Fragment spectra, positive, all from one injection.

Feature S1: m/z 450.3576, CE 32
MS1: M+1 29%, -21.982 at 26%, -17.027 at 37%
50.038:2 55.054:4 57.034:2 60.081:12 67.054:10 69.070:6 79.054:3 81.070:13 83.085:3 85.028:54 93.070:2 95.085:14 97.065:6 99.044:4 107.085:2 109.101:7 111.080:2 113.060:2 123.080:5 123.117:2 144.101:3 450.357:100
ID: acylcarnitine; CAR 20:3; C27H47NO4; [M+H]+. It comes off at 287 s.
Fragment ions: 55.054 C4H7+; 57.034 C3H5O+; 60.081 C3H10N+; 67.054 C5H7+; 69.070 C5H9+; 79.054 C6H7+; 81.070 C6H9+; 83.085 C6H11+; 85.028 C4H5O2+; 93.070 C7H9+; 95.085 C7H11+; 97.065 C6H9O+; 99.044 C5H7O2+; 107.085 C8H11+; 109.101 C8H13+; 113.060 C6H9O2+; 144.101 C7H14NO2+; 450.357 C27H48NO4+ (precursor)

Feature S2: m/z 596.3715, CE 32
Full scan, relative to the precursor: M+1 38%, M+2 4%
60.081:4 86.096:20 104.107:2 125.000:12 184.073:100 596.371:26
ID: LPC 24:6, C32H54NO7P, [M+H]+; lysophosphatidylcholine by its class-specific fragments. It comes off at 289 s.
Fragment ions: 60.081 C3H10N+; 86.096 C5H12N+; 125.000 C2H6O4P+; 184.073 C5H15NO4P+; 596.371 C32H55NO7P+ (precursor)

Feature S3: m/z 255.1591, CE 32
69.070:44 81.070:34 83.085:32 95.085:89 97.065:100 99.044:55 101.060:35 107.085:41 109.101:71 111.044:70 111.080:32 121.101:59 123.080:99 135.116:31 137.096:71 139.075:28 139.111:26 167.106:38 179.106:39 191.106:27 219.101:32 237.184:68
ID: Composition C14H23O4+; not identified further. It comes off at 281 s.
Fragment ions: 69.070 C5H9+; 81.070 C6H9+; 83.085 C6H11+; 95.085 C7H11+; 97.065 C6H9O+; 99.044 C5H7O2+; 101.060 C5H9O2+; 107.085 C8H11+; 109.101 C8H13+; 111.044 C6H7O2+; 111.080 C7H11O+; 135.116 C10H15+; 137.096 C9H13O+; 139.075 C8H11O2+; 139.111 C9H15O+; 167.106 C10H15O2+ loss of C4H8O2; 179.106 C11H15O2+ loss of C3H8O2; 191.106 C12H15O2+ loss of C2H8O2

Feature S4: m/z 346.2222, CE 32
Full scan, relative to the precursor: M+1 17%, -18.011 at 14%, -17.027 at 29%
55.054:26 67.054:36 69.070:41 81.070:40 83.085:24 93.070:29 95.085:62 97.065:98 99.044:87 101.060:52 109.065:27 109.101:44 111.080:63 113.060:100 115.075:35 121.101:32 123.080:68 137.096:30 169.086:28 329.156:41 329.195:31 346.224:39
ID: Composition C17H32NO6+; not identified further. It comes off at 283 s.
Fragment ions: 55.054 C4H7+; 67.054 C5H7+; 69.070 C5H9+; 81.070 C6H9+; 83.085 C6H11+; 93.070 C7H9+; 95.085 C7H11+; 97.065 C6H9O+; 99.044 C5H7O2+; 101.060 C5H9O2+; 109.065 C7H9O+; 109.101 C8H13+; 111.080 C7H11O+; 113.060 C6H9O2+; 115.075 C6H11O2+; 137.096 C9H13O+; 169.086 C9H13O3+; 329.195 C17H29O6+ loss of NH3; 346.224 C17H32NO6+ (precursor)

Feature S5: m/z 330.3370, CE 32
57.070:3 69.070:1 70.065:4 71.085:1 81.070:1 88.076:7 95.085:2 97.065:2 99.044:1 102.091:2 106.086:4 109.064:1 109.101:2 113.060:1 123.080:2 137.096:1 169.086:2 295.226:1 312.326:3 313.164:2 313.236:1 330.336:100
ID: Composition C20H44NO2+; not identified further. It comes off at 290 s.
Fragment ions: 57.070 C4H9+; 69.070 C5H9+; 71.085 C5H11+; 81.070 C6H9+; 95.085 C7H11+; 97.065 C6H9O+; 109.101 C8H13+; 312.326 C20H42NO+ loss of H2O; 330.336 C20H44NO2+ (precursor)

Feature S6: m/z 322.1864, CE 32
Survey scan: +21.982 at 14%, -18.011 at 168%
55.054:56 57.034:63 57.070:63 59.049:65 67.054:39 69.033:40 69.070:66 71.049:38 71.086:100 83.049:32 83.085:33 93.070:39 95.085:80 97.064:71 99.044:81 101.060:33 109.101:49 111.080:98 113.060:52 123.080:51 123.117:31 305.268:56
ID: C14H28NO7+; most likely C14H24O7 as [M+NH4]+. No structure assigned. It comes off at 289 s.
Fragment ions: 55.054 C4H7+; 57.034 C3H5O+; 57.070 C4H9+; 59.049 C3H7O+; 67.054 C5H7+; 69.033 C4H5O+; 69.070 C5H9+; 71.049 C4H7O+; 71.086 C5H11+; 83.049 C5H7O+; 83.085 C6H11+; 93.070 C7H9+; 95.085 C7H11+; 97.064 C6H9O+; 99.044 C5H7O2+; 101.060 C5H9O2+; 109.101 C8H13+; 111.080 C7H11O+; 113.060 C6H9O2+

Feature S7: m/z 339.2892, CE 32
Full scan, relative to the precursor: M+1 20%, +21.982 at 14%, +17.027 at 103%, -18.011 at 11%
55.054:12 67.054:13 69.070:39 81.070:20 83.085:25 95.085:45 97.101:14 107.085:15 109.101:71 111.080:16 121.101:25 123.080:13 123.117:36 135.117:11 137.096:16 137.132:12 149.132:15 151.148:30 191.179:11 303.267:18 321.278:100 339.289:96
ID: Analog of FA 18:1; mass difference +56.0262, +C3H4O. (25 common, 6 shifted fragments) Formula C21H38O3, [M+H]+. Treat the relationship as a lead only. It comes off at 272 s.
Fragment ions: 55.054 C4H7+; 67.054 C5H7+; 69.070 C5H9+; 81.070 C6H9+; 83.085 C6H11+; 95.085 C7H11+; 97.101 C7H13+; 107.085 C8H11+; 109.101 C8H13+; 111.080 C7H11O+; 135.117 C10H15+; 137.096 C9H13O+; 137.132 C10H17+; 149.132 C11H17+; 151.148 C11H19+; 191.179 C14H23+; 303.267 C21H35O+ loss of 2 H2O; 321.278 C21H37O2+ loss of H2O; 339.289 C21H39O3+ (precursor)

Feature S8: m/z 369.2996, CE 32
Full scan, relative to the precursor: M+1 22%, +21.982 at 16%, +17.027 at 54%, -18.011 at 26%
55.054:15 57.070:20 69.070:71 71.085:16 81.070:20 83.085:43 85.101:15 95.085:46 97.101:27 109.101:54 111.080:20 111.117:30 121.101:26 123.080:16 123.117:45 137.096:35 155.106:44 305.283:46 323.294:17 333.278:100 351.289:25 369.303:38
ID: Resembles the [M+H]+ spectrum of FA 18:2 (m/z 281.2475); the precursor differs by +C4H8O2. 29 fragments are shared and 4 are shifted. So [M+H]+ of C22H40O4. Treat the relationship as a lead only. It comes off at 274 s.
Fragment ions: 57.070 C4H9+; 69.070 C5H9+; 71.085 C5H11+; 81.070 C6H9+; 83.085 C6H11+; 85.101 C6H13+; 95.085 C7H11+; 97.101 C7H13+; 109.101 C8H13+; 111.080 C7H11O+; 111.117 C8H15+; 137.096 C9H13O+; 155.106 C9H15O2+; 333.278 C22H37O2+ loss of 2 H2O; 351.289 C22H39O3+ loss of H2O; 369.303 C22H41O4+ (precursor)

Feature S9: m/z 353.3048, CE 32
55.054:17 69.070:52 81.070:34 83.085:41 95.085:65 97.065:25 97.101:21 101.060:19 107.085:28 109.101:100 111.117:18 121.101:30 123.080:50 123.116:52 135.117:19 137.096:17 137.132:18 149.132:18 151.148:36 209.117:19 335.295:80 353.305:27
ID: Composition C22H41O3+; not identified further. It comes off at 274 s.
Fragment ions: 55.054 C4H7+; 69.070 C5H9+; 81.070 C6H9+; 83.085 C6H11+; 95.085 C7H11+; 97.065 C6H9O+; 97.101 C7H13+; 101.060 C5H9O2+; 107.085 C8H11+; 109.101 C8H13+; 111.117 C8H15+; 135.117 C10H15+; 137.096 C9H13O+; 137.132 C10H17+; 149.132 C11H17+; 151.148 C11H19+; 335.295 C22H39O2+ loss of H2O; 353.305 C22H41O3+ (precursor)

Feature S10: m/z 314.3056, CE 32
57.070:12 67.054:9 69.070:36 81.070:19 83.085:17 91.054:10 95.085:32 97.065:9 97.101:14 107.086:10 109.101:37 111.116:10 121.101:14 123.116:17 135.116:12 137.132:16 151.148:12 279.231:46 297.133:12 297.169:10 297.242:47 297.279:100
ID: Composition C19H40NO2+; not identified further. It comes off at 287 s.
Fragment ions: 57.070 C4H9+; 67.054 C5H7+; 69.070 C5H9+; 81.070 C6H9+; 83.085 C6H11+; 91.054 C7H7+; 95.085 C7H11+; 97.065 C6H9O+; 97.101 C7H13+; 107.086 C8H11+; 109.101 C8H13+; 111.116 C8H15+; 135.116 C10H15+; 137.132 C10H17+; 151.148 C11H19+; 297.279 C19H37O2+ loss of NH3

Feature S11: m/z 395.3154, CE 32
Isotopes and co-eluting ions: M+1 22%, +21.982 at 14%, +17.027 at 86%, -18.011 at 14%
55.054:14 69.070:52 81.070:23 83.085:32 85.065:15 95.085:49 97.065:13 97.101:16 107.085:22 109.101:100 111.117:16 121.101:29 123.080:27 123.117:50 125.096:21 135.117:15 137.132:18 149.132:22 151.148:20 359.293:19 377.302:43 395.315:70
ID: Composition C24H43O4+; not identified further. It comes off at 284 s.
Fragment ions: 55.054 C4H7+; 69.070 C5H9+; 81.070 C6H9+; 83.085 C6H11+; 85.065 C5H9O+; 95.085 C7H11+; 97.065 C6H9O+; 97.101 C7H13+; 107.085 C8H11+; 109.101 C8H13+; 111.117 C8H15+; 125.096 C8H13O+; 135.117 C10H15+; 137.132 C10H17+; 149.132 C11H17+; 151.148 C11H19+; 359.293 C24H39O2+ loss of 2 H2O; 377.302 C24H41O3+ loss of H2O; 395.315 C24H43O4+ (precursor)

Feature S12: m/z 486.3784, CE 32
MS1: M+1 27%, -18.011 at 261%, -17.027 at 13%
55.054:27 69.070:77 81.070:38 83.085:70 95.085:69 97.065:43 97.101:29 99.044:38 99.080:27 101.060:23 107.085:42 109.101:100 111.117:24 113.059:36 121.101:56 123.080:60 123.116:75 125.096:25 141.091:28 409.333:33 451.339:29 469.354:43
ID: Ion formula probably C27H52NO6+. It comes off at 278 s.
Fragment ions: 55.054 C4H7+; 69.070 C5H9+; 81.070 C6H9+; 83.085 C6H11+; 95.085 C7H11+; 97.065 C6H9O+; 97.101 C7H13+; 99.044 C5H7O2+; 99.080 C6H11O+; 101.060 C5H9O2+; 107.085 C8H11+; 109.101 C8H13+; 111.117 C8H15+; 113.059 C6H9O2+; 125.096 C8H13O+; 141.091 C8H13O2+; 409.333 C25H45O4+ loss of C2H7NO2; 451.339 C27H47O5+ loss of H2O + NH3; 469.354 C27H49O6+ loss of NH3

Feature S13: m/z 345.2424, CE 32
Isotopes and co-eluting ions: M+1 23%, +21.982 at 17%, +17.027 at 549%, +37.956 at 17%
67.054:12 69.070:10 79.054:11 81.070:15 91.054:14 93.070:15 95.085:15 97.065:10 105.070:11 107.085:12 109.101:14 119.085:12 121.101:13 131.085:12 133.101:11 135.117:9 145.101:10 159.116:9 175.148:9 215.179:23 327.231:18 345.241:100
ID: Composition C22H33O3+; not identified further. It comes off at 280 s.
Fragment ions: 67.054 C5H7+; 69.070 C5H9+; 79.054 C6H7+; 81.070 C6H9+; 91.054 C7H7+; 93.070 C7H9+; 95.085 C7H11+; 97.065 C6H9O+; 105.070 C8H9+; 107.085 C8H11+; 109.101 C8H13+; 119.085 C9H11+; 131.085 C10H11+; 133.101 C10H13+; 135.117 C10H15+; 145.101 C11H13+; 159.116 C12H15+; 175.148 C13H19+; 215.179 C16H23+; 327.231 C22H31O2+ loss of H2O; 345.241 C22H33O3+ (precursor)

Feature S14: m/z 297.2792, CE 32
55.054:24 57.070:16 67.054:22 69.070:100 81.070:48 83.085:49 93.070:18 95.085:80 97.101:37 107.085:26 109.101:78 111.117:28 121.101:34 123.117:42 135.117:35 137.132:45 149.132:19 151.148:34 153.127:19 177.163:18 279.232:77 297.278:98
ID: Composition C19H37O2+; not identified further. It comes off at 288 s.
Fragment ions: 55.054 C4H7+; 57.070 C4H9+; 67.054 C5H7+; 69.070 C5H9+; 81.070 C6H9+; 83.085 C6H11+; 93.070 C7H9+; 95.085 C7H11+; 97.101 C7H13+; 107.085 C8H11+; 109.101 C8H13+; 111.117 C8H15+; 135.117 C10H15+; 137.132 C10H17+; 149.132 C11H17+; 151.148 C11H19+; 153.127 C10H17O+; 297.278 C19H37O2+ (precursor)

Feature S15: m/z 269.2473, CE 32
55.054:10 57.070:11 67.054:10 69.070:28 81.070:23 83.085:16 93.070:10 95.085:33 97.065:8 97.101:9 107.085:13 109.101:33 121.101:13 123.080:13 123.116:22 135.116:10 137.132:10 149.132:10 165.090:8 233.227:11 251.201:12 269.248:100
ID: Composition C17H33O2+; not identified further. It comes off at 272 s.
Fragment ions: 55.054 C4H7+; 57.070 C4H9+; 67.054 C5H7+; 69.070 C5H9+; 81.070 C6H9+; 83.085 C6H11+; 93.070 C7H9+; 95.085 C7H11+; 97.065 C6H9O+; 97.101 C7H13+; 107.085 C8H11+; 109.101 C8H13+; 135.116 C10H15+; 137.132 C10H17+; 233.227 C17H29+ loss of 2 H2O; 269.248 C17H33O2+ (precursor)

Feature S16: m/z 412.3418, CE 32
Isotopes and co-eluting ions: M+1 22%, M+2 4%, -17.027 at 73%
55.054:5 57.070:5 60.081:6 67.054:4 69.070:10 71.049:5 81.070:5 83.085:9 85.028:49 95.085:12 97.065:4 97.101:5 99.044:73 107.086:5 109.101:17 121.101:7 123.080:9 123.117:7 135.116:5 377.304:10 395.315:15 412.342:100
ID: CAR 17:1, C24H45NO4, [M+H]+; acylcarnitine by its class-specific fragments. Double-bond position and branching are not determined. It comes off at 279 s.
Fragment ions: 55.054 C4H7+; 57.070 C4H9+; 60.081 C3H10N+; 67.054 C5H7+; 69.070 C5H9+; 71.049 C4H7O+; 81.070 C6H9+; 83.085 C6H11+; 85.028 C4H5O2+; 95.085 C7H11+; 97.065 C6H9O+; 97.101 C7H13+; 99.044 C5H7O2+; 107.086 C8H11+; 109.101 C8H13+; 135.116 C10H15+; 377.304 C24H41O3+ loss of H2O + NH3; 395.315 C24H43O4+ loss of NH3; 412.342 C24H46NO4+ (precursor)

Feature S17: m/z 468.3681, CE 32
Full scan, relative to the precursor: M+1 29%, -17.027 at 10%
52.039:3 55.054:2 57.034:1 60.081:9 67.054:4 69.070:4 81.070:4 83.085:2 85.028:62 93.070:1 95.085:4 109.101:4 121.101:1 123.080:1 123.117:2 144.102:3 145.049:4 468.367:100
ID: [M+H]+ of CAR 20:2;O, C27H49NO5 (rule-based lipid annotation). It comes off at 280 s.
Fragment ions: 60.081 C3H10N+; 67.054 C5H7+; 69.070 C5H9+; 81.070 C6H9+; 85.028 C4H5O2+; 95.085 C7H11+; 109.101 C8H13+; 144.102 C7H14NO2+; 145.049 C6H9O4+; 468.367 C27H50NO5+ (precursor)

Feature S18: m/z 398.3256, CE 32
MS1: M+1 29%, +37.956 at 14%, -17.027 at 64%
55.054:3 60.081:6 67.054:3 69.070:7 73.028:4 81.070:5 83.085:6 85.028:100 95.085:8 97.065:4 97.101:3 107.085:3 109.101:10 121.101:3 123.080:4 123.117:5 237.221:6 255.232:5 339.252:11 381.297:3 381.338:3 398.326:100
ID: Fragments are those of a acylcarnitine. Mass fits CAR 16:1, C23H43NO4, as [M+H]+. Double-bond position and branching are not determined. It comes off at 285 s.
Fragment ions: 60.081 C3H10N+; 69.070 C5H9+; 81.070 C6H9+; 83.085 C6H11+; 85.028 C4H5O2+; 95.085 C7H11+; 97.065 C6H9O+; 109.101 C8H13+; 237.221 C16H29O+; 255.232 C16H31O2+; 339.252 C20H35O4+ loss of C3H9N; 398.326 C23H44NO4+ (precursor)

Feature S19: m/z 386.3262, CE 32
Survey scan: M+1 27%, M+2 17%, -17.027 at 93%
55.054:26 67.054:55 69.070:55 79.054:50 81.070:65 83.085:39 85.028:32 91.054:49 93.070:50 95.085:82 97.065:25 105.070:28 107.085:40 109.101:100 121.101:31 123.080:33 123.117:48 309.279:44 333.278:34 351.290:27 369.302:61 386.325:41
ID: Composition C22H44NO4+; not identified further. It comes off at 271 s.
Fragment ions: 55.054 C4H7+; 67.054 C5H7+; 69.070 C5H9+; 79.054 C6H7+; 81.070 C6H9+; 83.085 C6H11+; 85.028 C4H5O2+; 91.054 C7H7+; 93.070 C7H9+; 95.085 C7H11+; 97.065 C6H9O+; 105.070 C8H9+; 107.085 C8H11+; 109.101 C8H13+; 309.279 C20H37O2+ loss of C2H7NO2; 333.278 C22H37O2+ loss of 2 H2O + NH3; 351.290 C22H39O3+ loss of H2O + NH3; 386.325 C22H44NO4+ (precursor)

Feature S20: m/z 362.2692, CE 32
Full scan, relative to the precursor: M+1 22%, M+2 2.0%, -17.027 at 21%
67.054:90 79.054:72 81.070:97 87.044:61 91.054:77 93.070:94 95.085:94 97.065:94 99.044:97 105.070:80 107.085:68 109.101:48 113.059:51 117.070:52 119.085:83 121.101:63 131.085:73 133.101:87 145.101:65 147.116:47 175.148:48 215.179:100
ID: Composition C22H36NO3+; not identified further. It comes off at 278 s.
Fragment ions: 67.054 C5H7+; 79.054 C6H7+; 81.070 C6H9+; 87.044 C4H7O2+; 91.054 C7H7+; 93.070 C7H9+; 95.085 C7H11+; 97.065 C6H9O+; 99.044 C5H7O2+; 105.070 C8H9+; 107.085 C8H11+; 109.101 C8H13+; 113.059 C6H9O2+; 117.070 C9H9+; 119.085 C9H11+; 131.085 C10H11+; 133.101 C10H13+; 145.101 C11H13+; 147.116 C11H15+; 175.148 C13H19+; 215.179 C16H23+

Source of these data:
Sample origin: Mus musculus
MS platform: Thermo Q Exactive HF hybrid Orbitrap
Material: liver
Medium: standard chow diet
Title: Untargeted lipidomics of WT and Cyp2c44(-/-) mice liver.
